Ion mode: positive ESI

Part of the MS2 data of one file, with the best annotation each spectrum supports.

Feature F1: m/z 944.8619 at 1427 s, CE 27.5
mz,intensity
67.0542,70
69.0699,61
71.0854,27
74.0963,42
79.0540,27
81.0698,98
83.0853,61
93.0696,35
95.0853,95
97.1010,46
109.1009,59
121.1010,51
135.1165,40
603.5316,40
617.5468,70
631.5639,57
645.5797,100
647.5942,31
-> Ion formula C60H114NO6+; adduct and structure open. Class: Glycerolipids.
Fragment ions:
m/z 647.5942 C42H79O4+
m/z 645.5797 C42H77O4+
m/z 631.5639 C41H75O4+
m/z 135.1165 C10H15+
m/z 121.1010 C9H13+
m/z 109.1009 C8H13+
m/z 97.1010 C7H13+
m/z 95.0853 C7H11+
m/z 93.0696 C7H9+
m/z 83.0853 C6H11+
m/z 81.0698 C6H9+
m/z 79.0540 C6H7+
m/z 71.0854 C5H11+
m/z 69.0699 C5H9+
m/z 67.0542 C5H7+

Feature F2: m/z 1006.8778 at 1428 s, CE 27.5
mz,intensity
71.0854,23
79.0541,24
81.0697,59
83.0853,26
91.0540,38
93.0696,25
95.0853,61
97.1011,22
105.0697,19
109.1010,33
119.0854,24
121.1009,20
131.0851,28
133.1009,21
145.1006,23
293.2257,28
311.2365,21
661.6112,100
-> Level 3: TG 62:7 | C65H112O6 | [M+NH4]+.
Fragment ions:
m/z 661.6112 C43H81O4+
m/z 311.2365 C22H31O+
m/z 293.2257 C22H29+
m/z 145.1006 C11H13+
m/z 133.1009 C10H13+
m/z 131.0851 C10H11+
m/z 121.1009 C9H13+
m/z 119.0854 C9H11+
m/z 109.1010 C8H13+
m/z 105.0697 C8H9+
m/z 97.1011 C7H13+
m/z 95.0853 C7H11+
m/z 93.0696 C7H9+
m/z 91.0540 C7H7+
m/z 83.0853 C6H11+
m/z 81.0697 C6H9+
m/z 79.0541 C6H7+
m/z 71.0854 C5H11+

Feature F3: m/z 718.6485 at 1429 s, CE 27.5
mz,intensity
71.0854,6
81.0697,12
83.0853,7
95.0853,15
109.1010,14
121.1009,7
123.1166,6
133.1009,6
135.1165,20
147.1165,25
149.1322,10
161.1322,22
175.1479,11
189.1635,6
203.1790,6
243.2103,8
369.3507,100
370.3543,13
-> Fragments are those of a cholesteryl ester. Mass fits CE 22:4, C49H80O2, as [M+NH4]+.
Fragment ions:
m/z 369.3507 C27H45+
m/z 243.2103 C18H27+
m/z 203.1790 C15H23+
m/z 189.1635 C14H21+
m/z 175.1479 C13H19+
m/z 161.1322 C12H17+
m/z 149.1322 C11H17+
m/z 147.1165 C11H15+
m/z 135.1165 C10H15+
m/z 133.1009 C10H13+
m/z 123.1166 C9H15+
m/z 121.1009 C9H13+
m/z 109.1010 C8H13+
m/z 95.0853 C7H11+
m/z 83.0853 C6H11+
m/z 81.0697 C6H9+
m/z 71.0854 C5H11+

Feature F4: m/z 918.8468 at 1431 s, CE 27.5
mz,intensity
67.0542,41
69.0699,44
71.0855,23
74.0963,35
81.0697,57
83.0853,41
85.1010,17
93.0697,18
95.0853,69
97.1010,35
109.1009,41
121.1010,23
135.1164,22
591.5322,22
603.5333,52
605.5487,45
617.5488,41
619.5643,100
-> Ion formula C58H112NO6+; adduct and structure open.
Fragment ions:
m/z 619.5643 C40H75O4+
m/z 617.5488 C40H73O4+
m/z 605.5487 C39H73O4+
m/z 603.5333 C39H71O4+
m/z 591.5322 C38H71O4+
m/z 135.1164 C10H15+
m/z 121.1010 C9H13+
m/z 109.1009 C8H13+
m/z 97.1010 C7H13+
m/z 95.0853 C7H11+
m/z 93.0697 C7H9+
m/z 85.1010 C6H13+
m/z 83.0853 C6H11+
m/z 81.0697 C6H9+
m/z 71.0855 C5H11+
m/z 69.0699 C5H9+
m/z 67.0542 C5H7+

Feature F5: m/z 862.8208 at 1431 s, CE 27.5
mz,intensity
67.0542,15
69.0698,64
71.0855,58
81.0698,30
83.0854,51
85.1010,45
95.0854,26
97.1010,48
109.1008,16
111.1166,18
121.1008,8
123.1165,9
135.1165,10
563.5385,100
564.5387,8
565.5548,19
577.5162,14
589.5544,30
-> Likely formula C55H104O5 ([M+NH4]+, ion C55H108NO5+).
Fragment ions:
m/z 589.5544 C39H73O3+
m/z 577.5162 C37H69O4+
m/z 565.5548 C37H73O3+
m/z 563.5385 C37H71O3+
m/z 135.1165 C10H15+
m/z 123.1165 C9H15+
m/z 121.1008 C9H13+
m/z 111.1166 C8H15+
m/z 109.1008 C8H13+
m/z 97.1010 C7H13+
m/z 95.0854 C7H11+
m/z 85.1010 C6H13+
m/z 83.0854 C6H11+
m/z 81.0698 C6H9+
m/z 71.0855 C5H11+
m/z 69.0698 C5H9+
m/z 67.0542 C5H7+

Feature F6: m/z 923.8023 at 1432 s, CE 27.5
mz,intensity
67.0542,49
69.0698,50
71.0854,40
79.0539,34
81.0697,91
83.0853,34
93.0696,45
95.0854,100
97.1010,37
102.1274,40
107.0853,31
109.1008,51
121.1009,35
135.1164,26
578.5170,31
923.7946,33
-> Ion formula probably C58H108NaO6+.
Fragment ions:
m/z 923.7946 precursor
m/z 135.1164 C10H15+
m/z 121.1009 C9H13+
m/z 109.1008 C8H13+
m/z 107.0853 C8H11+
m/z 97.1010 C7H13+
m/z 95.0854 C7H11+
m/z 93.0696 C7H9+
m/z 83.0853 C6H11+
m/z 81.0697 C6H9+
m/z 79.0539 C6H7+
m/z 71.0854 C5H11+
m/z 69.0698 C5H9+
m/z 67.0542 C5H7+

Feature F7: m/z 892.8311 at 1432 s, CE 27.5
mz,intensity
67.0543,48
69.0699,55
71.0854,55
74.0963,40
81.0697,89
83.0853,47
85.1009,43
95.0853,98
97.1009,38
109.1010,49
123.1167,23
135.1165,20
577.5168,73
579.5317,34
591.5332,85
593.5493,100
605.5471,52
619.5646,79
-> Ion formula C56H110NO6+; adduct and structure open.
Fragment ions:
m/z 619.5646 C40H75O4+
m/z 593.5493 C38H73O4+
m/z 591.5332 C38H71O4+
m/z 577.5168 C37H69O4+
m/z 135.1165 C10H15+
m/z 123.1167 C9H15+
m/z 109.1010 C8H13+
m/z 97.1009 C7H13+
m/z 95.0853 C7H11+
m/z 85.1009 C6H13+
m/z 83.0853 C6H11+
m/z 81.0697 C6H9+
m/z 71.0854 C5H11+
m/z 69.0699 C5H9+
m/z 67.0543 C5H7+

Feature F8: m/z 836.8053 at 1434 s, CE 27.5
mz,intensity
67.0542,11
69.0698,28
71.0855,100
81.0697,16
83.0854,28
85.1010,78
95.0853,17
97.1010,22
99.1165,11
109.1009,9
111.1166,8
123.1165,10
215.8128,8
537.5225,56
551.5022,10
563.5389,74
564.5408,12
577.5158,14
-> Likely formula C53H102O5 ([M+NH4]+, ion C53H106NO5+). Class: Glycerolipids.
Fragment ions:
m/z 563.5389 C37H71O3+
m/z 551.5022 C35H67O4+
m/z 537.5225 C35H69O3+
m/z 123.1165 C9H15+
m/z 111.1166 C8H15+
m/z 109.1009 C8H13+
m/z 99.1165 C7H15+
m/z 97.1010 C7H13+
m/z 95.0853 C7H11+
m/z 85.1010 C6H13+
m/z 83.0854 C6H11+
m/z 81.0697 C6H9+
m/z 71.0855 C5H11+
m/z 69.0698 C5H9+
m/z 67.0542 C5H7+

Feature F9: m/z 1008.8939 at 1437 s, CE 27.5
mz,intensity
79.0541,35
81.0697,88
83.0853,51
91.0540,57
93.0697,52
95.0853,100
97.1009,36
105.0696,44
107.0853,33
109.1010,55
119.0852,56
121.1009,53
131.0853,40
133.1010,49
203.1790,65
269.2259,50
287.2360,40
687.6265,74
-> Ion formula C65H118NO6+; adduct and structure open.
Fragment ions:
m/z 687.6265 C45H83O4+
m/z 287.2360 C20H31O+
m/z 269.2259 C20H29+
m/z 203.1790 C15H23+
m/z 133.1010 C10H13+
m/z 131.0853 C10H11+
m/z 121.1009 C9H13+
m/z 119.0852 C9H11+
m/z 109.1010 C8H13+
m/z 107.0853 C8H11+
m/z 105.0696 C8H9+
m/z 97.1009 C7H13+
m/z 95.0853 C7H11+
m/z 93.0697 C7H9+
m/z 91.0540 C7H7+
m/z 83.0853 C6H11+
m/z 81.0697 C6H9+
m/z 79.0541 C6H7+

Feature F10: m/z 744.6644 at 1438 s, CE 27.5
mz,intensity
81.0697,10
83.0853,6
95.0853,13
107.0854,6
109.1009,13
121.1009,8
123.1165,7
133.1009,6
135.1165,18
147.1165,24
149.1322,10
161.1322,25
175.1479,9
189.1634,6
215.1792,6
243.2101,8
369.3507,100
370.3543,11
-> Level 3: CE 24:5 | C51H82O2 | [M+NH4]+.
Fragment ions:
m/z 369.3507 C27H45+
m/z 243.2101 C18H27+
m/z 215.1792 C16H23+
m/z 189.1634 C14H21+
m/z 175.1479 C13H19+
m/z 161.1322 C12H17+
m/z 149.1322 C11H17+
m/z 147.1165 C11H15+
m/z 135.1165 C10H15+
m/z 133.1009 C10H13+
m/z 123.1165 C9H15+
m/z 121.1009 C9H13+
m/z 109.1009 C8H13+
m/z 107.0854 C8H11+
m/z 95.0853 C7H11+
m/z 83.0853 C6H11+
m/z 81.0697 C6H9+

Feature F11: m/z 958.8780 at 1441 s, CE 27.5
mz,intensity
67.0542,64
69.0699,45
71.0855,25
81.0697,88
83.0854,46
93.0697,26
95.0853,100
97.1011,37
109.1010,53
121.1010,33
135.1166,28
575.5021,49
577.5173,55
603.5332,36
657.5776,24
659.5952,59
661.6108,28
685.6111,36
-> Ion formula C61H116NO6+; adduct and structure open.
Fragment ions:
m/z 685.6111 C45H81O4+
m/z 661.6108 C43H81O4+
m/z 659.5952 C43H79O4+
m/z 603.5332 C39H71O4+
m/z 577.5173 C37H69O4+
m/z 575.5021 C37H67O4+
m/z 135.1166 C10H15+
m/z 121.1010 C9H13+
m/z 109.1010 C8H13+
m/z 97.1011 C7H13+
m/z 95.0853 C7H11+
m/z 93.0697 C7H9+
m/z 83.0854 C6H11+
m/z 81.0697 C6H9+
m/z 71.0855 C5H11+
m/z 69.0699 C5H9+
m/z 67.0542 C5H7+

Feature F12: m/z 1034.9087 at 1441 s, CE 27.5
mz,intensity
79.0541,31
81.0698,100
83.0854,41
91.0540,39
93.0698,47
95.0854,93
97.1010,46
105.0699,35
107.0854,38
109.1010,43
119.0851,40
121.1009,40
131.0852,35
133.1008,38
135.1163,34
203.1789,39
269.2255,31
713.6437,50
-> Ion formula C67H120NO6+; adduct and structure open.
Fragment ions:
m/z 713.6437 C47H85O4+
m/z 269.2255 C20H29+
m/z 203.1789 C15H23+
m/z 135.1163 C10H15+
m/z 133.1008 C10H13+
m/z 131.0852 C10H11+
m/z 121.1009 C9H13+
m/z 119.0851 C9H11+
m/z 109.1010 C8H13+
m/z 107.0854 C8H11+
m/z 105.0699 C8H9+
m/z 97.1010 C7H13+
m/z 95.0854 C7H11+
m/z 93.0698 C7H9+
m/z 91.0540 C7H7+
m/z 83.0854 C6H11+
m/z 81.0698 C6H9+
m/z 79.0541 C6H7+

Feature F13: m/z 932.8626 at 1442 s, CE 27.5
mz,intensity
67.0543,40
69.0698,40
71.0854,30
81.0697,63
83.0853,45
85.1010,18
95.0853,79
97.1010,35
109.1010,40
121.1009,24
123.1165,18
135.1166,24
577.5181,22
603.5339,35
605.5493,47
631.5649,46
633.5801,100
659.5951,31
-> triacylglycerol; TG 56:2; C59H110O6; [M+NH4]+.
Fragment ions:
m/z 659.5951 C43H79O4+
m/z 633.5801 C41H77O4+
m/z 631.5649 C41H75O4+
m/z 605.5493 C39H73O4+
m/z 603.5339 C39H71O4+
m/z 577.5181 C37H69O4+
m/z 135.1166 C10H15+
m/z 123.1165 C9H15+
m/z 121.1009 C9H13+
m/z 109.1010 C8H13+
m/z 97.1010 C7H13+
m/z 95.0853 C7H11+
m/z 85.1010 C6H13+
m/z 83.0853 C6H11+
m/z 81.0697 C6H9+
m/z 71.0854 C5H11+
m/z 69.0698 C5H9+
m/z 67.0543 C5H7+

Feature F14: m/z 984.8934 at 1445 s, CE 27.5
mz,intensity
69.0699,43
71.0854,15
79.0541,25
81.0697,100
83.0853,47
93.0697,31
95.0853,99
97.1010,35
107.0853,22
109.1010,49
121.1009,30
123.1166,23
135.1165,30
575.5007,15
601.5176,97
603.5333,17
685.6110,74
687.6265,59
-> Lipid: TG 60:4 (C63H114O6, [M+NH4]+).
Fragment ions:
m/z 687.6265 C45H83O4+
m/z 685.6110 C45H81O4+
m/z 603.5333 C39H71O4+
m/z 601.5176 C39H69O4+
m/z 575.5007 C37H67O4+
m/z 135.1165 C10H15+
m/z 123.1166 C9H15+
m/z 121.1009 C9H13+
m/z 109.1010 C8H13+
m/z 107.0853 C8H11+
m/z 97.1010 C7H13+
m/z 95.0853 C7H11+
m/z 93.0697 C7H9+
m/z 83.0853 C6H11+
m/z 81.0697 C6H9+
m/z 79.0541 C6H7+
m/z 71.0854 C5H11+
m/z 69.0699 C5H9+

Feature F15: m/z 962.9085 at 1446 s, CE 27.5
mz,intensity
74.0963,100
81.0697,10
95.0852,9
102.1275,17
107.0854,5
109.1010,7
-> Ion formula C61H120NO6+; adduct and structure open.
Fragment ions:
m/z 109.1010 C8H13+
m/z 107.0854 C8H11+
m/z 95.0852 C7H11+
m/z 81.0697 C6H9+

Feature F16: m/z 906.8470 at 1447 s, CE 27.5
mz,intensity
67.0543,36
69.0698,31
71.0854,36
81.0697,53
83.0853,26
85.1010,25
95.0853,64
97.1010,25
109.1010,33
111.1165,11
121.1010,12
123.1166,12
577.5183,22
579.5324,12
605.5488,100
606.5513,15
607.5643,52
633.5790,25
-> triacylglycerol; TG 54:1; C57H108O6; [M+NH4]+.
Fragment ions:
m/z 633.5790 C41H77O4+
m/z 607.5643 C39H75O4+
m/z 605.5488 C39H73O4+
m/z 579.5324 C37H71O4+
m/z 577.5183 C37H69O4+
m/z 123.1166 C9H15+
m/z 121.1010 C9H13+
m/z 111.1165 C8H15+
m/z 109.1010 C8H13+
m/z 97.1010 C7H13+
m/z 95.0853 C7H11+
m/z 85.1010 C6H13+
m/z 83.0853 C6H11+
m/z 81.0697 C6H9+
m/z 71.0854 C5H11+
m/z 69.0698 C5H9+
m/z 67.0543 C5H7+

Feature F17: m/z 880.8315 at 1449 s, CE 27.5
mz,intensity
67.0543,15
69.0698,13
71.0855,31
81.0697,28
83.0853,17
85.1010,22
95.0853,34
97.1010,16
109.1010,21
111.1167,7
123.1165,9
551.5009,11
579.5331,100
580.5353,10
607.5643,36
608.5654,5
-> [M+NH4]+ of TG 52:0, C55H106O6 (rule-based lipid annotation).
Fragment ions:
m/z 607.5643 C39H75O4+
m/z 579.5331 C37H71O4+
m/z 551.5009 C35H67O4+
m/z 123.1165 C9H15+
m/z 111.1167 C8H15+
m/z 109.1010 C8H13+
m/z 97.1010 C7H13+
m/z 95.0853 C7H11+
m/z 85.1010 C6H13+
m/z 83.0853 C6H11+
m/z 81.0697 C6H9+
m/z 71.0855 C5H11+
m/z 69.0698 C5H9+
m/z 67.0543 C5H7+

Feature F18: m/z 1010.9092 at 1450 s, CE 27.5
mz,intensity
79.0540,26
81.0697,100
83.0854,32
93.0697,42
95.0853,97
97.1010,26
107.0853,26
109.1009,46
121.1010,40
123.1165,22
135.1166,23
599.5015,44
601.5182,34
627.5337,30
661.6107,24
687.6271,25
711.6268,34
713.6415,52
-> triacylglycerol; TG 62:5; C65H116O6; [M+NH4]+.
Fragment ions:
m/z 713.6415 C47H85O4+
m/z 711.6268 C47H83O4+
m/z 687.6271 C45H83O4+
m/z 661.6107 C43H81O4+
m/z 627.5337 C41H71O4+
m/z 601.5182 C39H69O4+
m/z 599.5015 C39H67O4+
m/z 135.1166 C10H15+
m/z 123.1165 C9H15+
m/z 121.1010 C9H13+
m/z 109.1009 C8H13+
m/z 107.0853 C8H11+
m/z 97.1010 C7H13+
m/z 95.0853 C7H11+
m/z 93.0697 C7H9+
m/z 83.0854 C6H11+
m/z 81.0697 C6H9+
m/z 79.0540 C6H7+

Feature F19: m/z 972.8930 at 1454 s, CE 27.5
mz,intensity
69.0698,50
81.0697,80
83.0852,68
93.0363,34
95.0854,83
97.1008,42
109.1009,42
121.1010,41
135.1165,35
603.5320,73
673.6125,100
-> Lipid: TG 59:3 (C62H114O6, [M+NH4]+).
Fragment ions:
m/z 673.6125 C44H81O4+
m/z 603.5320 C39H71O4+
m/z 135.1165 C10H15+
m/z 121.1010 C9H13+
m/z 109.1009 C8H13+
m/z 97.1008 C7H13+
m/z 95.0854 C7H11+
m/z 83.0852 C6H11+
m/z 81.0697 C6H9+
m/z 69.0698 C5H9+

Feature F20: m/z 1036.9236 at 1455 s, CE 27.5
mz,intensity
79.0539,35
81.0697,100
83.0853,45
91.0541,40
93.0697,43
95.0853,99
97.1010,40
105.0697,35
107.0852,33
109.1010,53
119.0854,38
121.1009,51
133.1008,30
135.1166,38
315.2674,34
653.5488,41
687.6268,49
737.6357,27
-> Ion formula probably C67H122NO6+.
Fragment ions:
m/z 687.6268 C45H83O4+
m/z 653.5488 C43H73O4+
m/z 315.2674 C22H35O+
m/z 135.1166 C10H15+
m/z 133.1008 C10H13+
m/z 121.1009 C9H13+
m/z 119.0854 C9H11+
m/z 109.1010 C8H13+
m/z 107.0852 C8H11+
m/z 105.0697 C8H9+
m/z 97.1010 C7H13+
m/z 95.0853 C7H11+
m/z 93.0697 C7H9+
m/z 91.0541 C7H7+
m/z 83.0853 C6H11+
m/z 81.0697 C6H9+
m/z 79.0539 C6H7+

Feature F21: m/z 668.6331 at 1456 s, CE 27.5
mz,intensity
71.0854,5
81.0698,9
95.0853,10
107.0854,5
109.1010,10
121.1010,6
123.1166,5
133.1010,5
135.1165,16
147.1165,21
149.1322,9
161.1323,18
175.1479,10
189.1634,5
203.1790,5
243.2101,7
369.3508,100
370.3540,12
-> [M+NH4]+ of CE 18:1, C45H78O2 (rule-based lipid annotation).
Fragment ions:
m/z 369.3508 C27H45+
m/z 243.2101 C18H27+
m/z 203.1790 C15H23+
m/z 189.1634 C14H21+
m/z 175.1479 C13H19+
m/z 161.1323 C12H17+
m/z 149.1322 C11H17+
m/z 147.1165 C11H15+
m/z 135.1165 C10H15+
m/z 133.1010 C10H13+
m/z 123.1166 C9H15+
m/z 121.1010 C9H13+
m/z 109.1010 C8H13+
m/z 107.0854 C8H11+
m/z 95.0853 C7H11+
m/z 81.0698 C6H9+
m/z 71.0854 C5H11+

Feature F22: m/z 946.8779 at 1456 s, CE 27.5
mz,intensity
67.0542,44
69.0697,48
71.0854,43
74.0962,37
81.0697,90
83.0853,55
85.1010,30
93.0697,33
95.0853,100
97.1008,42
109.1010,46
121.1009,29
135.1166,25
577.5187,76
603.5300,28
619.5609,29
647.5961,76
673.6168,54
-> Ion formula C60H116NO6+; adduct and structure open.
Fragment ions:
m/z 647.5961 C42H79O4+
m/z 577.5187 C37H69O4+
m/z 135.1166 C10H15+
m/z 121.1009 C9H13+
m/z 109.1010 C8H13+
m/z 97.1008 C7H13+
m/z 95.0853 C7H11+
m/z 93.0697 C7H9+
m/z 85.1010 C6H13+
m/z 83.0853 C6H11+
m/z 81.0697 C6H9+
m/z 71.0854 C5H11+
m/z 69.0697 C5H9+
m/z 67.0542 C5H7+

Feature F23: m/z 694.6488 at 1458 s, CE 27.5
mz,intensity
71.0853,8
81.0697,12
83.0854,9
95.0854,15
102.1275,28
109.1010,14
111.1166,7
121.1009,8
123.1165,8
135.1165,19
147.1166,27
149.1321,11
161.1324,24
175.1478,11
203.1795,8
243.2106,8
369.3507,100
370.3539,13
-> Ion formula C47H84NO2+; adduct and structure open. Class: Steroids and steroid derivatives.
Fragment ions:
m/z 369.3507 C27H45+
m/z 243.2106 C18H27+
m/z 203.1795 C15H23+
m/z 175.1478 C13H19+
m/z 161.1324 C12H17+
m/z 149.1321 C11H17+
m/z 147.1166 C11H15+
m/z 135.1165 C10H15+
m/z 123.1165 C9H15+
m/z 121.1009 C9H13+
m/z 111.1166 C8H15+
m/z 109.1010 C8H13+
m/z 95.0854 C7H11+
m/z 83.0854 C6H11+
m/z 81.0697 C6H9+
m/z 71.0853 C5H11+

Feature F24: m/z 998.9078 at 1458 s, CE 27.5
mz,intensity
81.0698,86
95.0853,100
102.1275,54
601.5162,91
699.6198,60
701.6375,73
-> Ion formula C64H120NO6+; adduct and structure open. Class: Glycerolipids.
Fragment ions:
m/z 601.5162 C39H69O4+
m/z 95.0853 C7H11+
m/z 81.0698 C6H9+

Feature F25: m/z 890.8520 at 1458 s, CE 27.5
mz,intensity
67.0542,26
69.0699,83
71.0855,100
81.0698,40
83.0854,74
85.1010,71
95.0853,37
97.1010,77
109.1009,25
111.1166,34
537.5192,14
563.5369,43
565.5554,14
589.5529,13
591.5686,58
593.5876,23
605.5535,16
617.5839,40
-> Ion formula probably C57H112NO5+.
Fragment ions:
m/z 617.5839 C41H77O3+
m/z 591.5686 C39H75O3+
m/z 589.5529 C39H73O3+
m/z 565.5554 C37H73O3+
m/z 111.1166 C8H15+
m/z 109.1009 C8H13+
m/z 97.1010 C7H13+
m/z 95.0853 C7H11+
m/z 85.1010 C6H13+
m/z 83.0854 C6H11+
m/z 81.0698 C6H9+
m/z 71.0855 C5H11+
m/z 69.0699 C5H9+
m/z 67.0542 C5H7+

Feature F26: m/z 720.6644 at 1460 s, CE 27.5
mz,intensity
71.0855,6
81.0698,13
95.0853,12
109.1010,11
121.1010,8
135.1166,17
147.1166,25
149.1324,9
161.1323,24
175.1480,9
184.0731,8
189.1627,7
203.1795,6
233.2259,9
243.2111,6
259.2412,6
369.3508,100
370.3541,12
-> cholesteryl ester; CE 22:3; C49H82O2; [M+NH4]+.
Fragment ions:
m/z 369.3508 C27H45+
m/z 259.2412 C19H31+
m/z 243.2111 C18H27+
m/z 233.2259 C17H29+
m/z 203.1795 C15H23+
m/z 189.1627 C14H21+
m/z 175.1480 C13H19+
m/z 161.1323 C12H17+
m/z 149.1324 C11H17+
m/z 147.1166 C11H15+
m/z 135.1166 C10H15+
m/z 121.1010 C9H13+
m/z 109.1010 C8H13+
m/z 95.0853 C7H11+
m/z 81.0698 C6H9+
m/z 71.0855 C5H11+

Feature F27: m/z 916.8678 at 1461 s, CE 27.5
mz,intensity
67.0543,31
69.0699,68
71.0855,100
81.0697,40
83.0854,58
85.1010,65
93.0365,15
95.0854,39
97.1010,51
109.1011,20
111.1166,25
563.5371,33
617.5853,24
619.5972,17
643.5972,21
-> Ion formula probably C59H114NO5+.
Fragment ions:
m/z 617.5853 C41H77O3+
m/z 563.5371 C37H71O3+
m/z 111.1166 C8H15+
m/z 109.1011 C8H13+
m/z 97.1010 C7H13+
m/z 95.0854 C7H11+
m/z 85.1010 C6H13+
m/z 83.0854 C6H11+
m/z 81.0697 C6H9+
m/z 71.0855 C5H11+
m/z 69.0699 C5H9+
m/z 67.0543 C5H7+

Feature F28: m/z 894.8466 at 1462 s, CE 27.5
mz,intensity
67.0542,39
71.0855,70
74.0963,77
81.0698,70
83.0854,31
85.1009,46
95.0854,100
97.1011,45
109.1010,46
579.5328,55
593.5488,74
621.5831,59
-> Ion formula C56H112NO6+; adduct and structure open. Class: Glycerolipids.
Fragment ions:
m/z 593.5488 C38H73O4+
m/z 579.5328 C37H71O4+
m/z 109.1010 C8H13+
m/z 97.1011 C7H13+
m/z 95.0854 C7H11+
m/z 85.1009 C6H13+
m/z 83.0854 C6H11+
m/z 81.0698 C6H9+
m/z 71.0855 C5H11+
m/z 67.0542 C5H7+

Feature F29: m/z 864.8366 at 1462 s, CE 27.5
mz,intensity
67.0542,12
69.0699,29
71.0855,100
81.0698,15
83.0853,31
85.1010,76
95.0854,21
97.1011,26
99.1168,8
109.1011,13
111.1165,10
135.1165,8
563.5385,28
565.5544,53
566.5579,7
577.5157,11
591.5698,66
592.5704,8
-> Likely formula C55H106O5 ([M+NH4]+, ion C55H110NO5+).
Fragment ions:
m/z 591.5698 C39H75O3+
m/z 565.5544 C37H73O3+
m/z 563.5385 C37H71O3+
m/z 135.1165 C10H15+
m/z 111.1165 C8H15+
m/z 109.1011 C8H13+
m/z 99.1168 C7H15+
m/z 97.1011 C7H13+
m/z 95.0854 C7H11+
m/z 85.1010 C6H13+
m/z 83.0853 C6H11+
m/z 81.0698 C6H9+
m/z 71.0855 C5H11+
m/z 69.0699 C5H9+
m/z 67.0542 C5H7+
